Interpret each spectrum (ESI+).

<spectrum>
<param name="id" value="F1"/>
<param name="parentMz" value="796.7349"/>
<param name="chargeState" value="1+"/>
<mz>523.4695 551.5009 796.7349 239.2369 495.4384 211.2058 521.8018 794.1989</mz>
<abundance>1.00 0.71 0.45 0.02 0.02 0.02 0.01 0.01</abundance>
<ion>"C33H63O4+" "C35H67O4+" "precursor" "" "" "" "" ""</ion>
</spectrum>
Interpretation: triacylglycerol; TG 46:0; C49H94O6; [M+NH4]+. Sum composition; the individual chains are not resolved. Retention 10.3 min.

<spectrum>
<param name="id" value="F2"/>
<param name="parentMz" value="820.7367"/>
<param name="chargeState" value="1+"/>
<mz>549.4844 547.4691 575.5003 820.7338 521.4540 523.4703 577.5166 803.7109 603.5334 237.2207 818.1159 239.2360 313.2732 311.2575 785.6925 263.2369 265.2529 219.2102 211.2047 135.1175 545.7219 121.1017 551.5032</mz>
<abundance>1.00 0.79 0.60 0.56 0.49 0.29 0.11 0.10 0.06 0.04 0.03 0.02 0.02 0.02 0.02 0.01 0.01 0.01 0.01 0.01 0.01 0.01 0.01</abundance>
<ion>"C35H65O4+" "C35H63O4+" "C37H67O4+" "precursor" "C33H61O4+" "C33H63O4+" "C37H69O4+" "C51H95O6+ loss of NH3" "C39H71O4+" "C16H29O+" "" "" "" "" "" "" "" "" "" "" "" "" ""</ion>
</spectrum>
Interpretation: triacylglycerol; TG 48:2; C51H94O6; [M+NH4]+. Retention 10.0 min.

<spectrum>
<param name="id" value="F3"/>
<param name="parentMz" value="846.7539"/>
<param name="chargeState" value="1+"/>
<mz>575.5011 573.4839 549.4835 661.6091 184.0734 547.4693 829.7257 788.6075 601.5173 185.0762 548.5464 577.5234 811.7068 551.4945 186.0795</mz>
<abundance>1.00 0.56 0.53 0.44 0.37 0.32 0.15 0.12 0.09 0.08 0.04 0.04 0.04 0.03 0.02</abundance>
<ion>"C37H67O4+" "C37H65O4+" "" "C43H81O4+ loss of C10H19NO2" "" "C35H63O4+" "C53H97O6+ loss of NH3" "" "C39H69O4+" "" "" "" "" "" ""</ion>
</spectrum>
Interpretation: [M+NH4]+ of TG 50:3, C53H96O6 (rule-based lipid annotation). Retention 11.0 min.

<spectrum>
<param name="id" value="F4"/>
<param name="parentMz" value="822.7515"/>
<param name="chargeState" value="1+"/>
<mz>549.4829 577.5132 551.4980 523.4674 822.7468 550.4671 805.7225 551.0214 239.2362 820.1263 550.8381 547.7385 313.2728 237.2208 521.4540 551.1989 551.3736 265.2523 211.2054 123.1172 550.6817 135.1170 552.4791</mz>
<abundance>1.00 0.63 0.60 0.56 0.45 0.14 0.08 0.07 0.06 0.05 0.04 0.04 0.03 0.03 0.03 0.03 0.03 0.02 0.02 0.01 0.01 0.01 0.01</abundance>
<ion>"" "" "" "" "precursor" "" "C51H97O6+ loss of NH3" "" "C16H31O+" "" "" "" "" "" "" "" "" "" "" "" "" "" ""</ion>
</spectrum>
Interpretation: [M+NH4]+ of TG 48:1, C51H96O6 (rule-based lipid annotation). Retention 10.3 min.

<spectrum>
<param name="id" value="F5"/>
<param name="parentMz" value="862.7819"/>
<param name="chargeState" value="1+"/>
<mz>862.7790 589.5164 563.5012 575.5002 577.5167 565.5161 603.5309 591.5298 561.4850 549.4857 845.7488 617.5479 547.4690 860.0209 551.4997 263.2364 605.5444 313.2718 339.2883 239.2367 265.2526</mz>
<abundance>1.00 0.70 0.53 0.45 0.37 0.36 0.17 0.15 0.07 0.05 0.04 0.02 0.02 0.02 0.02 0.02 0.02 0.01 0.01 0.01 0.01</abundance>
<ion>"precursor" "C38H69O4+" "C36H67O4+" "C37H67O4+" "C37H69O4+" "C36H69O4+" "C39H71O4+" "" "C36H65O4+" "C35H65O4+" "" "" "" "" "" "" "" "" "" "" ""</ion>
</spectrum>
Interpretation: [M+NH4]+ of TG 51:2, C54H100O6 (rule-based lipid annotation). Retention 10.5 min.

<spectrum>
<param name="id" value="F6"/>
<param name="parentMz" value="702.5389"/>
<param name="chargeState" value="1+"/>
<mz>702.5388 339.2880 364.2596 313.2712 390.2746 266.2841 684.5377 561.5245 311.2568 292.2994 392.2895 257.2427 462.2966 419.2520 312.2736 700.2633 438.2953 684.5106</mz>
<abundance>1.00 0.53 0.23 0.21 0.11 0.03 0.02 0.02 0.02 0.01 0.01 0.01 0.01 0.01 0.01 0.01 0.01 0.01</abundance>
<ion>"precursor" "C21H39O3+" "C18H39NO4P+" "" "C20H41NO4P+" "C18H36N+" "" "C37H69O3+ loss of C2H8NO4P" "" "" "" "" "" "" "" "" "" ""</ion>
</spectrum>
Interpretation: Ion C39H77NO7P+, likely [M+H]+ of C39H76NO7P; structure open. Class: Glycerophospholipids. (p = 0.99). Retention 10.7 min.

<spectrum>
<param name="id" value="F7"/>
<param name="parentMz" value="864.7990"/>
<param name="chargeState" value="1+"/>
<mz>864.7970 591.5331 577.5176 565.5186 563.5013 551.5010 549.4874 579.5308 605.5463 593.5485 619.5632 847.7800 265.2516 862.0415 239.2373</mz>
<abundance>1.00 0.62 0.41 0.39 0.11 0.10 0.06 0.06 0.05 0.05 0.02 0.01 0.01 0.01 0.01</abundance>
<ion>"precursor" "C38H71O4+" "C37H69O4+" "C36H69O4+" "C36H67O4+" "C35H67O4+" "C35H65O4+" "C37H71O4+" "C39H73O4+" "C38H73O4+" "" "" "" "" ""</ion>
</spectrum>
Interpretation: Lipid: TG 51:1 (C54H102O6, [M+NH4]+). Retention 10.7 min.

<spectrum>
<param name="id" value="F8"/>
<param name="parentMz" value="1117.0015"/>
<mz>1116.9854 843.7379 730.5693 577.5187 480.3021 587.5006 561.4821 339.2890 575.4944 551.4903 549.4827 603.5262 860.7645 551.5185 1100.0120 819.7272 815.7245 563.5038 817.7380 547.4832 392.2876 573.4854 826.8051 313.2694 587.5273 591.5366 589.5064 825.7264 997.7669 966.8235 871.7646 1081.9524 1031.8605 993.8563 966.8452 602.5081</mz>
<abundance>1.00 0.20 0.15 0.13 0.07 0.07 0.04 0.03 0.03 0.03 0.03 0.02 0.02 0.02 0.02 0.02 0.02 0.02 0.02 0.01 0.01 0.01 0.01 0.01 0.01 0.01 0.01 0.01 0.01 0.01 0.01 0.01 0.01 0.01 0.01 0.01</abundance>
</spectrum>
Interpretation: Unassigned. Retention 11.2 min.

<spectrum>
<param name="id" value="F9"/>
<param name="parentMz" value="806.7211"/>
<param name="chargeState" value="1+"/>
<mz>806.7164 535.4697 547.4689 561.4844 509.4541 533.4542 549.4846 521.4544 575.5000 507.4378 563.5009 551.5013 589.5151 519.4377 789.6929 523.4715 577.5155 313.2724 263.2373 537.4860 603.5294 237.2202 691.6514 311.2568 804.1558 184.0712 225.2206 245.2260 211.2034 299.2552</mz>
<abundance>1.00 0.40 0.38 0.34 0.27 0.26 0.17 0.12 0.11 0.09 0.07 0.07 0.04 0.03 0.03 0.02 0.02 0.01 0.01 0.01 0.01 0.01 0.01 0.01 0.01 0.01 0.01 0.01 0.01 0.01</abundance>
<ion>"precursor" "C34H63O4+" "C35H63O4+" "C36H65O4+" "C32H61O4+" "C34H61O4+" "C35H65O4+" "C33H61O4+" "C37H67O4+" "C32H59O4+" "C36H67O4+" "C35H67O4+" "C38H69O4+" "C33H59O4+" "C50H93O6+ loss of NH3" "C33H63O4+" "C37H69O4+" "" "" "" "" "" "" "" "" "" "" "" "" ""</ion>
</spectrum>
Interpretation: Level 3: TG 47:2 | C50H92O6 | [M+NH4]+. Retention 10.0 min.

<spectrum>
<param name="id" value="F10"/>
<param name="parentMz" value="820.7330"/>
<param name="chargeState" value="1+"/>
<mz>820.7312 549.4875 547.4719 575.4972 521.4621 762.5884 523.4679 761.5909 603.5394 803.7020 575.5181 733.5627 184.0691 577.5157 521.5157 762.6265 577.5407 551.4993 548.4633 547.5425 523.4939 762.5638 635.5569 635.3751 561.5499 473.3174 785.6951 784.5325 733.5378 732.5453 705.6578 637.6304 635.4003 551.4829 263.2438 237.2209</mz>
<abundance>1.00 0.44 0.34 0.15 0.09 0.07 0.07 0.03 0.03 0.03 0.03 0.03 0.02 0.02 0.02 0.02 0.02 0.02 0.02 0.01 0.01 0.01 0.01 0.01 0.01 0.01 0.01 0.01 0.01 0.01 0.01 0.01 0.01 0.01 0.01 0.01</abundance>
<ion>"precursor" "C35H65O4+" "C35H63O4+" "" "" "" "" "" "" "" "" "" "" "C37H69O4+" "" "" "" "" "" "" "" "" "" "" "" "" "" "" "" "" "" "" "" "" "" ""</ion>
</spectrum>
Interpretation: Level 3: TG 48:2 | C51H94O6 | [M+NH4]+. Retention 11.0 min.

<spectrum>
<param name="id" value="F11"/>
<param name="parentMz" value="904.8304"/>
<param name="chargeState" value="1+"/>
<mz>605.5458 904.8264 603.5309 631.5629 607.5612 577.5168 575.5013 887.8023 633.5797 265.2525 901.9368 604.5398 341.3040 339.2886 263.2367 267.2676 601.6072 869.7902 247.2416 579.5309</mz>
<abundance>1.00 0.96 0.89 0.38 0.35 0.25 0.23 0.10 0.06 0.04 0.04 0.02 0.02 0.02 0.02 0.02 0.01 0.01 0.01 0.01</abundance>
<ion>"" "precursor" "C39H71O4+" "C41H75O4+" "" "C37H69O4+" "C37H67O4+" "C57H107O6+ loss of NH3" "C41H77O4+" "C18H33O+" "" "" "" "" "" "" "" "" "" ""</ion>
</spectrum>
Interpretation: [M+NH4]+ of TG 54:2, C57H106O6 (rule-based lipid annotation). Sum composition; the individual chains are not resolved. Retention 10.8 min.

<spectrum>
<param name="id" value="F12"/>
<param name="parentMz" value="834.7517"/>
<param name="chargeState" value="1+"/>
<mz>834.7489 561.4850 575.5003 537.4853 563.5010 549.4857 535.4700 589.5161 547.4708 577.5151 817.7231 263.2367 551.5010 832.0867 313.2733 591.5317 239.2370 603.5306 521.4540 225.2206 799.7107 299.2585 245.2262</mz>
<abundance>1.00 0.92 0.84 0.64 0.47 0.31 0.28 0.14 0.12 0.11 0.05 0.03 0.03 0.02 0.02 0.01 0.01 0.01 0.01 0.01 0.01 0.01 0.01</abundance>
<ion>"precursor" "C36H65O4+" "C37H67O4+" "C34H65O4+" "C36H67O4+" "C35H65O4+" "C34H63O4+" "C38H69O4+" "C35H63O4+" "C37H69O4+" "C52H97O6+ loss of NH3" "" "" "" "" "" "" "" "" "" "" "" ""</ion>
</spectrum>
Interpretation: [M+NH4]+ of TG 49:2, C52H96O6 (rule-based lipid annotation). Retention 10.2 min.

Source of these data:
Organism: Mus musculus
Sample: genotype: db/m; enos background: +/+; material: sciatic nerve; health: control
Data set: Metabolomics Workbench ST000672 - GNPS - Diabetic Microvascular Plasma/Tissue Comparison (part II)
